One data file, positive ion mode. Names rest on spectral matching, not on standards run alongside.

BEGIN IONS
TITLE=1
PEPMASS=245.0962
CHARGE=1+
181.098 100 C9H13N2O2+ loss of CH4OS
120.080 20 C8H10N+ loss of C2H7NO3S
125.070 11 C6H9N2O+ loss of C4H8O2S
245.094 9 precursor
153.102 7 C8H13N2O+ loss of C2H4O2S
142.122 6 C8H16NO+ loss of C2HNO2S
182.103 6
110.102 4
156.078 4
186.132 3
86.097 3
173.133 3
188.149 3
136.071 3
84.076 3
93.039 3
166.067 3
226.164 3
106.050 2
116.053 2
153.055 2
217.142 2
159.097 2
170.081 2
199.087 2
174.063 2
228.151 2
130.031 2
130.049 2
130.088 2
200.074 2
243.136 2
107.067 2
110.070 2
198.124 2
225.135 2
END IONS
Ion C10H17N2O3S+, likely [M+H]+ of C10H16N2O3S; structure open. RT = 0.6 min.
Possible structures for C10H16N2O3S [M+H]+ (probability): Cyclo(L-Pro-OMet), C[S+]([O-])CCC1NC(=O)C2CCCN2C1=O 20%; CS(=O)CCN1CC(=O)N2CCCC2C1=O 3%; something else 77%

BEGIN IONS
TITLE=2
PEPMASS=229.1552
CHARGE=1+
229.154 100 precursor
84.081 52 C5H10N+ loss of C6H11NO3
86.097 35 C5H12N+ loss of C6H9NO3
121.065 35 C8H9O+ loss of C3H12N2O2
129.101 31 C6H13N2O+ loss of C5H8O2
185.165 23 C10H21N2O+ loss of CO2
141.101 20 C7H13N2O+ loss of C4H8O2
147.112 20 C6H15N2O2+ loss of C5H6O
183.153 19
113.072 19 C5H9N2O+ loss of C6H12O2
211.142 16 C11H19N2O2+ loss of H2O
181.096 15 C9H13N2O2+ loss of C2H8O
136.075 15 C8H10NO+ loss of C3H11NO2
95.042 12
112.101 12
138.115 12
226.134 12
181.951 11
199.133 11
111.072 11
98.092 11
172.127 10
163.947 10
207.150 10
226.068 10
96.079 10
171.108 10
104.039 9
128.073 9
110.070 9
113.105 9
122.066 9
172.997 9
80.076 8
104.057 8
127.070 8
END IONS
Ion formula probably C11H21N2O3+. RT = 0.7 min

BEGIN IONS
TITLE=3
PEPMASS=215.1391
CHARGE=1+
169.134 100 C9H17N2O+ loss of CH2O2
215.137 65
141.102 59 C7H13N2O+ loss of C3H6O2
197.126 55 C10H17N2O2+ loss of H2O
86.096 52 C5H12N+ loss of C5H7NO3
187.146 17
85.044 13
113.073 13
170.136 13
126.131 11
124.095 10
129.102 10 C6H13N2O+ loss of C4H6O2
114.091 9 C6H12NO+ loss of C4H7NO2
130.091 8
84.080 7 C5H10N+ loss of C5H9NO3
139.077 7
187.117 7
204.929 7
164.102 6
186.989 6
126.093 6
149.931 6
136.095 6 C5H14NO3+ loss of C5H5N
141.143 6
213.132 6
99.065 5
130.048 5 C5H8NO3+ loss of C5H11N
156.085 5
136.049 5
175.056 5
186.009 5
186.937 5
187.102 5
153.103 4 C8H13N2O+ loss of C2H6O2
153.138 4 C9H17N2+ loss of CH2O3
159.097 4
END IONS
Ion C10H19N2O3+, likely [M+H]+ of C10H18N2O3; structure open. RT = 0.8 min.
Possible structures for C10H18N2O3 [M+H]+ (probability): CC(C)CC1NC(=O)C(C(C)O)NC1=O 21%; 3-butan-2-yl-6-(1-hydroxyethyl)piperazine-2,5-dione, CCC(C)C1NC(=O)C(C(C)O)NC1=O (in silico) 5%; CC(C)CC1NCN(C(C)C(=O)O)C1=O 4%; something else 70%

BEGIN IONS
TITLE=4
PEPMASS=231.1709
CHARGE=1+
86.097 100 C5H12N+ loss of C6H11NO3
84.081 10 C5H10N+ loss of C6H13NO3
87.100 8
117.075 5
129.093 5
231.170 5 precursor
193.141 5
205.069 4
212.110 4
213.030 4
187.110 4
136.076 4
147.103 4
110.069 4
116.066 4
156.083 4
175.119 4
210.116 4
104.040 3
140.110 3
166.071 3
183.146 3
130.056 3
155.090 3
184.151 3
130.088 3
125.108 3
133.106 3
181.107 3
226.164 3
125.070 3
227.130 2
84.963 2
115.055 2
185.028 2
182.107 2
END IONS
Ion C11H23N2O3+, likely [M+H]+ of C11H22N2O3; structure open. Class: Carboxylic acids and derivatives. RT = 0.8 min

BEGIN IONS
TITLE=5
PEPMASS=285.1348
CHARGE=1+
285.135 100 precursor
110.071 32 C5H8N3+ loss of C10H9NO2
120.080 11 C8H10N+ loss of C7H7N3O2
257.141 11 C14H17N4O+ loss of CO
212.119 9 C13H14N3+ loss of C2H3NO2
166.061 6 C7H8N3O2+ loss of C8H9N
268.108 4 C15H14N3O2+ loss of NH3
82.051 4
83.060 4 C4H7N2+
121.085 3
130.065 2 C9H8N+ loss of C6H9N3O2
258.144 2
138.067 2
81.045 2 C4H5N2+
195.091 2 C13H11N2+ loss of C2H6N2O2
213.120 1
267.126 1 C15H15N4O+ loss of H2O
173.129 1
86.095 1 C5H12N+ loss of C10H5N3O2
95.058 1
224.118 1
122.068 1
93.045 1
123.055 1
139.051 1
103.052 1
115.089 1
136.075 1
133.066 1
END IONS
Ion formula C15H17N4O2+; adduct and structure open. Class: Carboxylic acids and derivatives. RT = 0.9 min.
Possible structures (probability): CYCLO(-HIS-PHE), O=C1NC(Cc2cnc[nH]2)C(=O)NC1Cc1ccccc1 as [M+H]+ 49%; Phe-his, NC(Cc1ccccc1)C(=O)NC(Cc1cnc[nH]1)C(=O)O as [M+H-H2O]+ 14%; something else 37%

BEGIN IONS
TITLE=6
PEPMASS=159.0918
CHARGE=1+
159.090 100 precursor
132.080 22 C9H10N+ loss of HCN
130.064 21 C9H8N+ loss of CH3N
117.056 13
115.054 9 C9H7+ loss of CH4N2
142.064 7 C10H8N+ loss of NH3
113.963 7
90.948 6
132.051 4
124.956 4
128.087 4
107.948 3
140.034 3
106.992 3
143.014 3
118.064 2 C8H8N+ loss of C2H3N
124.997 2
136.953 2
143.072 2
97.009 2
92.049 2 C6H6N+ loss of C4H5N
112.933 2
END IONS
Ion C10H11N2+, likely [M+H]+ of C10H10N2; structure open. RT = 0.9 min

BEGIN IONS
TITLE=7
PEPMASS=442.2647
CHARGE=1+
230.113 100 C9H16N3O4+
244.129 96 C10H18N3O4+ loss of C10H18N2O2
173.128 11 C8H17N2O2+
86.095 10 C5H12N+
245.133 9
147.077 8 C5H11N2O3+
130.051 8 C5H8NO3+
185.164 6 C10H21N2O+
213.087 6 C9H13N2O4+
213.159 6 C11H21N2O2+
231.114 5
133.061 4
221.095 2
188.072 2
201.126 2
298.181 2
213.126 2
413.151 2
205.100 2
214.165 2
101.067 2
185.099 1
128.105 1
290.110 1
226.124 1
84.081 1
415.771 1
174.132 1
329.172 1
174.105 1
357.216 1
238.112 1
END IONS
Ion C20H36N5O6+, likely [M+H]+ of C20H35N5O6; structure open. RT = 1.0 min.
Possible structures for C20H35N5O6 [M+H]+ (probability): CCC(C)C(N)C(=O)NC(C(=O)N1CCCC1C(=O)NC(CC(N)=O)C(=O)O)C(C)C (in silico) 8%; CC(C)CC(N)C(=O)NC(C(=O)N1CCCC1C(=O)NC(CC(N)=O)C(=O)O)C(C)C (in silico) 4%; something else 88%

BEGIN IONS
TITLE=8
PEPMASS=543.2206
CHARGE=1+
283.106 100
284.107 17
280.096 9
159.091 8 C10H11N2+
284.141 7
256.145 6 C15H18N3O+
132.083 5
399.163 5
448.188 5 C25H26N3O5+ loss of C3H6NNaO
335.091 4
125.071 3
130.048 3
317.075 3
130.063 3
170.063 3
147.077 3
84.081 2
301.111 2
527.226 2
257.157 2
208.939 2
158.054 2
380.170 2
345.075 2
97.078 2
136.074 2
159.066 2
325.143 2
230.130 1
344.906 1
431.142 1
389.210 1
400.169 1
240.140 1
261.124 1
411.687 1
END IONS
Ion formula C28H32N4NaO6+; adduct and structure open. Another ion of the same compound would help confirm this. RT = 1.5 min

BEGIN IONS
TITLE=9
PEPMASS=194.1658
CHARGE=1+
177.140 100 C11H17N2+ loss of NH3
194.166 72 precursor
122.084 32
139.062 8
135.092 8 C8H11N2+ loss of C3H9N
123.091 8 C7H11N2+ loss of C4H9N
121.077 7 C7H9N2+ loss of C4H11N
178.148 7
80.050 6 C5H6N+ loss of C6H14N2
116.069 5
178.100 4
124.111 4
100.943 4
164.982 3
139.087 3
147.093 3
188.029 3
156.062 3
134.097 3
141.140 3
148.117 3
107.059 3
133.077 3
169.138 3
118.944 3
98.055 2
179.040 2
175.098 2
136.115 2
150.070 2
177.055 1
END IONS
Ion C11H20N3+, likely [M+H]+ of C11H19N3; structure open. Class: Diazines. RT = 1.5 min

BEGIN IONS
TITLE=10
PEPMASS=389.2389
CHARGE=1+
86.097 100 C5H12N+
171.111 53 C8H15N2O2+
270.182 41 C13H24N3O3+ loss of C4H9NO3
157.099 36 C12H13+
219.135 34 C9H19N2O4+ loss of C8H14N2O2
389.239 24 precursor
129.103 24 C6H13N2O+
276.154 22 C11H22N3O5+ loss of C6H11NO
84.080 20 C5H10N+
258.147 17 C16H20NO2+ loss of CH13N3O4
225.159 16 C12H21N2O2+ loss of C5H12N2O4
276.178 13 C13H26NO5+ loss of C4H7N3O
312.200 12
380.878 11
362.431 11
242.185 10 C12H24N3O2+ loss of C5H9NO4
284.103 10
159.089 9
213.108 9 C6H17N2O6+ loss of C11H16N2
271.189 9
379.178 9
120.065 9 C4H10NO3+
183.157 9
229.158 9
304.145 9
370.131 9
381.852 9
199.100 8
309.055 8
143.114 8
227.007 8
268.030 8
371.223 8
87.059 7
121.036 7
117.872 7
END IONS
Ion C17H33N4O6+, likely [M+H]+ of C17H32N4O6; structure open. Class: Polypeptides. RT = 1.8 min

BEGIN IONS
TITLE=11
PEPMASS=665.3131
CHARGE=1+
203.103 100
229.119 46
300.156 36
463.218 29
662.822 29
136.076 23 C8H10NO+
435.223 22
201.125 18
665.312 17 precursor
663.325 15
86.096 13 C5H12N+
244.130 10 C10H18N3O4+
204.106 10
183.113 7 C9H15N2O2+
110.071 7 C5H8N3+
366.167 7
464.223 6
230.121 6
235.118 6
436.224 6
301.160 5
129.102 5 C6H13N2O+
207.113 4 C11H15N2O2+
314.172 4
605.292 4
217.115 4
662.328 4
116.071 3
350.134 3
231.096 3
217.086 3
346.129 3
155.091 3
159.075 3
140.070 3
547.772 3
END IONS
Ion C30H45N6O11+, likely [M+H]+ of C30H44N6O11; structure open. RT = 2.3 min

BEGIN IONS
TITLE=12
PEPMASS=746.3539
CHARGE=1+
746.354 100 precursor
244.166 27 C11H22N3O3+
217.134 24
259.075 11
167.082 11 C8H11N2O2+
682.357 8
195.077 7
147.113 6 C6H15N2O2+
226.156 5 C11H20N3O2+
129.103 4 C6H13N2O+
218.136 4
292.129 3
245.169 3
411.202 3
683.360 3
178.049 2
130.086 2 C6H12NO2+
488.287 2
245.128 2 C14H17N2O2+
264.135 2
391.237 2
84.081 2 C5H10N+
260.077 2
356.126 1
120.082 1 C8H10N+
209.092 1
181.097 1
486.271 1
168.086 1
231.078 1
412.206 1
475.201 1
328.132 1
489.292 1
503.194 1
575.278 1
END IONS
Ion C35H52N7O9S+, likely [M+H]+ of C35H51N7O9S; structure open. Class: Polypeptides. RT = 2.4 min.
Possible structures for C35H51N7O9S [M+H]+ (probability): CS(=O)CCC(NC(=O)C1CCC(=O)N1)C(=O)N1CCCC1C(=O)NC(Cc1ccccc1)C(=O)N1CCCC1C(=O)NC(CCCCN)C(=O)O (in silico) 21%; something else 79%

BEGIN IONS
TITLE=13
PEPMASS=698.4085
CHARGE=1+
528.302 100
183.150 81 C10H19N2O+
482.297 78
217.119 74
312.192 59
211.145 47 C11H19N2O2+
698.406 39 precursor
318.167 33
529.307 27
483.300 20
171.112 18 C8H15N2O2+
143.118 16 C7H15N2O+
268.168 15 C18H22NO+
215.140 13 C10H19N2O3+
294.181 13
184.153 10
218.124 10
313.196 10
199.107 9 C9H15N2O3+
464.286 9
383.230 8
381.249 8
86.096 6 C5H12N+
212.150 6
695.398 5
454.301 5
244.132 5
319.171 5
530.307 4
510.292 4
314.173 4
169.135 4
129.103 3
353.257 3
382.250 3
147.077 3
END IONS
Ion C32H56N7O10+, likely [M+H]+ of C32H55N7O10; structure open. Class: Polypeptides. RT = 2.4 min

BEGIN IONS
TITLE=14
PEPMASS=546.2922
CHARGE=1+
286.177 100
376.186 54
136.075 48 C8H10NO+
261.124 46 C14H17N2O3+
233.129 29 C13H17N2O2+
183.150 26 C10H19N2O+
211.144 18 C11H19N2O2+
116.071 13 C5H10NO2+
287.177 12
86.096 10 C5H12N+
235.144 10 C13H19N2O2+
377.190 9
215.139 9 C10H19N2O3+
143.118 9 C7H15N2O+
120.081 8 C8H10N+
262.126 8
279.134 7 C14H19N2O4+
189.123 6 C8H17N2O3+
268.166 6 C13H22N3O3+
119.050 5 C8H7O+
244.130 5
184.152 5
263.138 5 C14H19N2O3+
137.079 4
171.112 4
546.293 4
195.112 4
431.233 3
110.071 3
525.309 3
463.254 3
360.193 3
244.164 3
217.120 3
129.104 3
234.130 2
END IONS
Ion C27H40N5O7+, likely [M+H]+ of C27H39N5O7; structure open. Class: Polypeptides. RT = 2.5 min

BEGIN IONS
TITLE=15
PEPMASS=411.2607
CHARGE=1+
215.140 100 C10H19N2O3+ loss of C10H16N2O2
298.176 51
197.129 32 C10H17N2O2+
195.114 27 C10H15N2O2+
411.261 27 precursor
153.102 24 C8H13N2O+
169.135 18 C9H17N2O+
139.123 17 C8H15N2+
167.117 14 C9H15N2O+
216.142 9
181.098 9 C9H13N2O2+
299.179 7
112.112 6 C7H14N+
83.060 6 C4H7N2+
294.181 6 C15H24N3O3+ loss of C5H11NO2
365.255 5 C19H33N4O3+ loss of CH2O2
86.096 5 C5H12N+
116.071 5 C5H10NO2+
141.140 5 C8H17N2+
98.097 4 C6H12N+
84.082 3
198.134 3
110.072 3
196.115 3
211.146 2
168.121 2
312.191 2
140.128 2
393.247 2
170.139 2
129.103 2
300.184 2
84.043 2
118.086 2
120.080 2
113.070 2
END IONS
Ion C20H35N4O5+, likely [M+H]+ of C20H34N4O5; structure open. RT = 2.5 min

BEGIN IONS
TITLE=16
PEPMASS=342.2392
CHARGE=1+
229.154 100 C11H21N2O3+ loss of C6H11NO
86.097 17 C5H12N+
342.238 15 precursor
183.151 12
211.142 8 C11H19N2O2+ loss of C6H13NO2
230.160 7
116.070 6
199.184 4
110.069 3
98.060 3 C5H8NO+
323.172 2
84.081 2
231.165 2
212.147 2
142.119 2
120.079 1
129.099 1
126.052 1
209.098 1
227.179 1
231.130 1
127.089 1
86.061 1
143.115 1
216.104 1
END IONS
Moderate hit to diprotin A, C(C)(CC)C(N)C(=O)N1CCCC1C(=O)NC(C(=O)O)C(C)CC; C17H31N3O4 as [M+H]+. The formula is firmer than the structure. Class: Organic acids and derivatives > Carboxylic acids and derivatives. RT = 2.5 min

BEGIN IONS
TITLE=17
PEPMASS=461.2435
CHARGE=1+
229.155 100 C11H21N2O3+
110.071 31 C5H8N3+
251.151 26
223.156 18
205.100 15
157.098 11 C7H13N2O2+
178.134 11 C10H16N3+
230.158 10
183.149 5 C10H19N2O+
86.097 4 C5H12N+
252.155 4
211.144 4
433.290 4
233.094 3
101.071 3
120.079 3
111.073 2
360.195 2
224.157 2
104.052 2
245.129 2
116.072 2
206.104 2
112.075 2
316.192 2
348.201 2
138.064 2
158.102 1
83.060 1
319.214 1
136.075 1
84.046 1
206.130 1
330.195 1
93.045 1
247.111 1
END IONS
Ion C20H37N4O6S+, likely [M+H]+ of C20H36N4O6S; structure open. Class: Carboxylic acids and derivatives. RT = 2.5 min.
Possible structures for C20H36N4O6S [M+H]+ (probability): CCC(C)C(NC(=O)C1CCCN1C(=O)C(CCSC)NC(=O)C(N)C(C)O)C(=O)O (in silico) 11%; CSCCC(NC(=O)C(N)C(C)O)C(=O)N1CCCC1C(=O)NC(CC(C)C)C(=O)O (in silico) 5%; something else 84%

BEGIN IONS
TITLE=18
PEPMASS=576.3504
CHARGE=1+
576.350 100 precursor
326.208 79
251.150 78
110.071 58 C5H8N3+
223.156 57 C11H19N4O+
178.134 48 C10H16N3+
211.144 42 C11H19N2O2+
183.150 38 C10H19N2O+
461.287 27
116.071 17 C5H10NO2+
327.212 14
252.154 11
462.291 7
224.158 7
138.066 7 C6H8N3O+
229.154 7 C11H21N2O3+
439.292 6
179.136 6
206.129 5 C11H16N3O+
212.147 5
86.096 5 C5H12N+
184.153 4
111.074 3
433.290 3
95.060 2
324.227 2
234.125 2
330.192 2
83.060 2
166.061 1
328.213 1
93.044 1
440.296 1
230.159 1
117.073 1
348.206 1
END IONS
Ion C28H46N7O6+, likely [M+H]+ of C28H45N7O6; structure open. Class: Polypeptides. RT = 2.5 min.
Possible structures for C28H45N7O6 [M+H]+ (probability): CC(C)CC(NC(=O)C1CCCN1C(=O)C(CC(C)C)NC(=O)C(N)Cc1cnc[nH]1)C(=O)N1CCCC1C(=O)O 13%; CCC(C)C(NC(=O)C1CCCN1C(=O)C(NC(=O)C(N)Cc1cnc[nH]1)C(C)CC)C(=O)N1CCCC1C(=O)O (in silico) 4%; CCC(C)C(NC(=O)C(N)Cc1cnc[nH]1)C(=O)N1CCCC1C(=O)NC(CC(C)C)C(=O)N1CCCC1C(=O)O (in silico) 3%; something else 80%

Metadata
Study organism: Escherichia coli
MS platform: maXis 4G
Preparation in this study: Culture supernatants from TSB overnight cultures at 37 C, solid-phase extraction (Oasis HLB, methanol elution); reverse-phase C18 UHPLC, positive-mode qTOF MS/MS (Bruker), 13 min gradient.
Material: culture supernatant
Medium: tryptic soy broth
Extract: solid-phase extraction, methanol eluate
Project: AMG Bloom Attack
